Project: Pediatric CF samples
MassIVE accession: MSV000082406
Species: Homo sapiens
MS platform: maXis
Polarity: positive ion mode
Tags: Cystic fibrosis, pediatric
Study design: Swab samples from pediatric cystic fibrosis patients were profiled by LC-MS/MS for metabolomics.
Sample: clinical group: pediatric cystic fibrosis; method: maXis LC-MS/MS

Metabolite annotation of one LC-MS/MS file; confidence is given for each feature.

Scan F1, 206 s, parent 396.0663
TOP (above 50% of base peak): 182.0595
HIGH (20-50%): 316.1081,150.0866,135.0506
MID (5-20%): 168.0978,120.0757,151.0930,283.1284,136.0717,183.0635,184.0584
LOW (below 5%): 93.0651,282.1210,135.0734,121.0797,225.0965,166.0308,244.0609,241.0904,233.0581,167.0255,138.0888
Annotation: Ion C16H18N3O5S2+, likely [M+H]+ of C16H17N3O5S2; structure open. Estimated probability 0.95.
Fragment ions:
  m/z 93.0651 C2H9N2O2+
  m/z 120.0757 C3H10N3O2+
  m/z 136.0717 C3H10N3O3+
  m/z 150.0866 C4H12N3O3+
Ranked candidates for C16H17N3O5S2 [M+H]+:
  COc1c(C)cnc(CSc2nc3ccc(OS(=O)(=O)O)cc3[nH]2)c1C (in silico), p=22%
  other, p=78%

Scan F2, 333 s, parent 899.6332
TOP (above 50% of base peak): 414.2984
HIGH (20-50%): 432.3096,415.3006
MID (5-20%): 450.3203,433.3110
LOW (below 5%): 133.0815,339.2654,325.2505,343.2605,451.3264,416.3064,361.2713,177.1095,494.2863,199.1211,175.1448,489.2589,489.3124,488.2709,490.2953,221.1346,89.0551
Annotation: Composition C52H87N2O10+; not identified further. Estimated probability 1.00.
Fragment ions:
  m/z 414.2984 C26H40NO3+
  m/z 432.3096 C26H42NO4+
  m/z 450.3203 C26H44NO5+

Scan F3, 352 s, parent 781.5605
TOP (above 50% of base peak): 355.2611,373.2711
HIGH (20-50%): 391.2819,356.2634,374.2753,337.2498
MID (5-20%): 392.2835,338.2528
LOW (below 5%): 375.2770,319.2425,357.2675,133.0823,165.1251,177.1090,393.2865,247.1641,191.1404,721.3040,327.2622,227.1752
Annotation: Composition C48H77O8+; not identified further. Class: Steroids and steroid derivatives. Estimated probability 1.00.
Fragment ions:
  m/z 337.2498 C24H33O+
  m/z 355.2611 C24H35O2+
  m/z 373.2711 C24H37O3+
  m/z 391.2819 C24H39O4+

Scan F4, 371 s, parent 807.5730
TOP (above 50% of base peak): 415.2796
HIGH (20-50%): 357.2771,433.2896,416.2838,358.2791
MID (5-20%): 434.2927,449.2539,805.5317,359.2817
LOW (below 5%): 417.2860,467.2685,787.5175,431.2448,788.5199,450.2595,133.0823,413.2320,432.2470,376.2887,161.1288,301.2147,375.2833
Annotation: Composition C48H80NaO8+; not identified further. Class: Steroids and steroid derivatives. Estimated probability 1.00.
Fragment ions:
  m/z 415.2796 C24H40NaO4+
  m/z 449.2539 C25H37O7+

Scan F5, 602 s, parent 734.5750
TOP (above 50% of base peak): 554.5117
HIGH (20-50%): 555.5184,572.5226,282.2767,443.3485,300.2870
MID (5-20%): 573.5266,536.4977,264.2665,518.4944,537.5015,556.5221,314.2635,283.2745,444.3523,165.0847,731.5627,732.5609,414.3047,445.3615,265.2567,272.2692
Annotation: Ion C40H80NO10+, likely [M+H]+ of C40H79NO10; structure open. Class: Sphingolipids. Estimated probability 0.98.
Fragment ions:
  m/z 264.2665 C18H34N+
  m/z 537.5015 C38H65O+
  m/z 554.5117 C34H68NO4+
  m/z 572.5226 C34H70NO5+
